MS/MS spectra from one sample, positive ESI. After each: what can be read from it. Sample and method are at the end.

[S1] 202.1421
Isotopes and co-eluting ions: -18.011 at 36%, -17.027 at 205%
79.054 (206, C6H7+ (loss of C4H13NO3)), 81.070 (190, C6H9+ (loss of C4H11NO3)), 88.076 (189, C4H10NO+ (loss of C6H10O2)), 95.086 (565, C7H11+ (loss of C3H9NO3)), 101.060 (255, C5H9O2+ (loss of C5H11NO)), 106.086 (186, C4H12NO2+ (loss of C6H8O)), 111.044 (197, C6H7O2+ (loss of C4H13NO)), 123.081 (999, C8H11O+ (loss of C2H9NO2)), 151.075 (444), 156.139 (225, C9H18NO+ (loss of CH2O2)), 169.085 (447), 184.134 (254, C10H18NO2+ (loss of H2O)), 187.099 (267)
-> The ion is C10H20NO3+. Estimated probability 0.99. Eluted at 2.8 min. Collision energy 20.

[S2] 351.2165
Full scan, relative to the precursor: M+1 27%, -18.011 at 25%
71.086 (423, C5H11+), 79.054 (223, C6H7+), 81.070 (483, C6H9+), 87.044 (626, C4H7O2+), 93.071 (210, C7H9+), 95.086 (297, C7H11+), 97.064 (160, C6H9O+), 99.081 (767, C6H11O+), 101.060 (173, C5H9O2+), 105.070 (197, C8H9+), 107.050 (656, C7H7O+), 109.065 (526, C7H9O+), 111.044 (187, C6H7O2+), 115.040 (321, C5H7O3+), 121.065 (561, C8H9O+), 133.065 (155, C9H9O+), 149.060 (324, C9H9O2+), 151.112 (588, C10H15O+), 159.081 (209, C11H11O+ (loss of C9H20O4)), 167.072 (198, C9H11O3+ (loss of C11H20O2)), 187.076 (162, C12H11O2+ (loss of C8H20O3)), 203.143 (350, C14H19O+ (loss of C6H12O4)), 205.085 (184, C12H13O3+ (loss of C8H18O2)), 219.103 (155, C13H15O3+ (loss of C7H16O2)), 251.128 (160, C14H19O4+ (loss of C6H12O)), 315.195 (189, C20H27O3+ (loss of 2 H2O)), 333.206 (437, C20H29O4+ (loss of H2O)), 351.218 (999, precursor)
-> The ion is C20H31O5+. Estimated probability 1.00. Eluted at 3.0 min. Collision energy 20.
Ranked candidates for C20H30O5 [M+H]+: 26% 15-dehydro-prostaglandin I2, CCCCCC(=O)C=CC1C(O)CC2OC(=CCCCC(=O)O)CC21; 3% CCCCCC(=O)CCC1=C(CC2OC2CCCC(=O)O)C(=O)CC1 (in silico); 71% not listed

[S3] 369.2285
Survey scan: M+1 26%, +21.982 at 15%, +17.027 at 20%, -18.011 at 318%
71.086 (477, C5H11+), 81.070 (261, C6H9+), 87.045 (294, C4H7O2+), 91.055 (196, C7H7+), 93.069 (222, C7H9+), 95.049 (245, C6H7O+), 95.086 (490, C7H11+), 99.045 (249, C5H7O2+), 99.081 (999, C6H11O+), 101.061 (316, C5H9O2+), 103.039 (240, C4H7O3+), 107.050 (514, C7H7O+), 109.066 (521, C7H9O+), 111.045 (233, C6H7O2+), 115.040 (280, C5H7O3+), 117.055 (254, C5H9O3+), 121.064 (220, C8H9O+), 125.059 (266, C7H9O2+), 151.113 (435, C10H15O+), 203.143 (655, C14H19O+ (loss of C6H14O5)), 219.100 (264), 301.220 (432), 315.196 (460, C20H27O3+ (loss of 3 H2O)), 319.228 (244), 333.206 (482, C20H29O4+ (loss of 2 H2O)), 351.218 (646, C20H31O5+ (loss of H2O)), 352.221 (217)
-> The ion is C20H33O6+. Another ion of the same compound would help confirm this. Estimated probability 0.96. Eluted at 3.0 min. Collision energy 20.

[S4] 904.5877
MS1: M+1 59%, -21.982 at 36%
89.060 (47), 436.234 (52), 471.176 (70), 625.520 (148), 626.527 (76), 627.536 (999, C41H71O4+), 628.540 (494), 629.552 (309, C41H73O4+), 630.554 (104), 887.566 (139, C47H84O13P+ (loss of NH3)), 888.570 (106, C46H83NO13P+ (loss of CH4)), 889.575 (58), 904.585 (58, precursor)
-> The ion is C47H87NO13P+. Estimated probability 0.98. Eluted at 3.2 min. Collision energy 20.

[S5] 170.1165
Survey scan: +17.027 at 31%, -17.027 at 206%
70.065 (354, C4H8N+ (loss of C5H8O2)), 79.055 (444, C6H7+ (loss of C3H9NO2)), 86.061 (999, C4H8NO+ (loss of C5H8O)), 89.060 (708), 107.086 (465, C8H11+ (loss of CH5NO2)), 125.096 (422, C8H13O+ (loss of CH3NO)), 153.092 (381, C9H13O2+ (loss of NH3))
-> The ion is C9H16NO2+. Estimated probability 0.90. Eluted at 3.6 min. Collision energy 20.

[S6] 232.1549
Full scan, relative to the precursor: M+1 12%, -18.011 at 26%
83.086 (162, C6H11+ (loss of C5H11NO4)), 125.095 (180, C8H13O+ (loss of C3H9NO3)), 196.134 (349, C11H18NO2+ (loss of 2 H2O)), 199.097 (137), 214.144 (999, C11H20NO3+ (loss of H2O)), 215.148 (146)
-> The ion is C11H22NO4+. Estimated probability 1.00. Eluted at 3.7 min. Collision energy 20.

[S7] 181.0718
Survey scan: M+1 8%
67.029 (22, C3H3N2+ (loss of C4H6N2O2)), 69.045 (66, C3H5N2+ (loss of C4H4N2O2)), 83.060 (41, C4H7N2+ (loss of C3H2N2O2)), 96.056 (43, C4H6N3+ (loss of C3H3NO2)), 108.057 (37, C5H6N3+ (loss of C2H3NO2)), 110.072 (63, C5H8N3+ (loss of C2HNO2)), 113.035 (23, C4H5N2O2+ (loss of C3H4N2)), 122.059 (51), 124.051 (345, C5H6N3O+ (loss of C2H3NO)), 125.054 (28), 135.067 (20, C6H7N4+ (loss of CH2O2)), 137.082 (37, C6H9N4+ (loss of CO2)), 138.067 (252, C6H8N3O+ (loss of HNCO)), 139.069 (21), 163.062 (41, C7H7N4O+ (loss of H2O)), 181.072 (999, precursor)
-> The ion is C7H9N4O2+. Estimated probability 1.00. Eluted at 3.9 min. Collision energy 20.

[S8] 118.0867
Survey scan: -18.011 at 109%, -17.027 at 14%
72.045 (812, C3H6NO+ (loss of C2H6O)), 72.081 (999, C4H10N+ (loss of CH2O2)), 76.076 (901, C3H10NO+ (loss of C2H2O)), 100.076 (808, C5H10NO+ (loss of H2O))
-> The ion is C5H12NO2+. Estimated probability 1.00. Eluted at 4.0 min. Collision energy 20.

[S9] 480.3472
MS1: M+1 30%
86.096 (92, C5H12N+), 104.107 (353, C5H14NO+), 105.111 (15), 125.000 (36, C2H6O4P+), 166.063 (13), 181.026 (36, C5H10O5P+), 184.073 (163, C5H15NO4P+), 185.077 (13), 240.100 (54), 478.331 (14), 480.346 (999, precursor)
-> The ion is C24H51NO6P+. Class: Glycerophospholipids. Estimated probability 1.00. Eluted at 4.4 min. Collision energy 20.

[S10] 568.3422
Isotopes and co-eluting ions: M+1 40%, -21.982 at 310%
104.108 (701, C5H14NO+), 105.111 (42), 184.073 (792, C5H15NO4P+), 258.111 (52), 550.337 (45, C30H49NO6P+ (loss of H2O)), 568.342 (999, precursor)
-> Lipid LPC 22:6 (C30H50NO7P, [M+H]+); chains and positions are not fixed. Estimated probability 0.97. Eluted at 4.4 min. Collision energy 20.

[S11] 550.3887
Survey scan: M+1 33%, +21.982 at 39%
104.107 (749, C5H14NO+), 105.109 (41), 184.073 (999, C5H15NO4P+), 185.077 (62), 496.343 (307, C24H51NO7P+ (loss of C4H6)), 530.357 (48), 532.378 (43, C28H55NO6P+ (loss of H2O)), 547.360 (146), 548.371 (990), 550.387 (938, precursor)
-> Lipid: LPC 20:1 (C28H56NO7P, [M+H]+). Eluted at 4.4 min. Collision energy 20.

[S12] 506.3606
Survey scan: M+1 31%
86.097 (49, C5H12N+), 104.108 (999, C5H14NO+), 125.001 (26), 184.073 (557, C5H15NO4P+), 492.347 (45, C25H51NO6P+ (loss of CH2)), 506.362 (178, precursor)
-> Lipid LPC O-18:2 (C26H52NO6P, [M+H]+); chains and positions are not fixed. Estimated probability 0.92. Eluted at 4.4 min. Collision energy 20.

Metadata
Organism: Homo sapiens
MS platform: Bruker Impact II QqTOF
Study design: Serum metabolomics of adults with NAFLD-related cirrhosis, grouped as compensated or decompensated at baseline. The study asks whether serum metabolic signatures support gut microbial signatures of hepatic decompensation.
Preparation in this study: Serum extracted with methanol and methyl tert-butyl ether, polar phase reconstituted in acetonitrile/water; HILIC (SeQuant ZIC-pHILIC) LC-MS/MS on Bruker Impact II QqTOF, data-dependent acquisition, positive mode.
Sample: method: HILIC; SeQuant ZIC-pHILIC Column; Bruker Impact II QqTOF; clinical group: compensated NAFLD-related cirrhosis; material: serum
Data set: Cirrhosis-related metabolomics study
Repository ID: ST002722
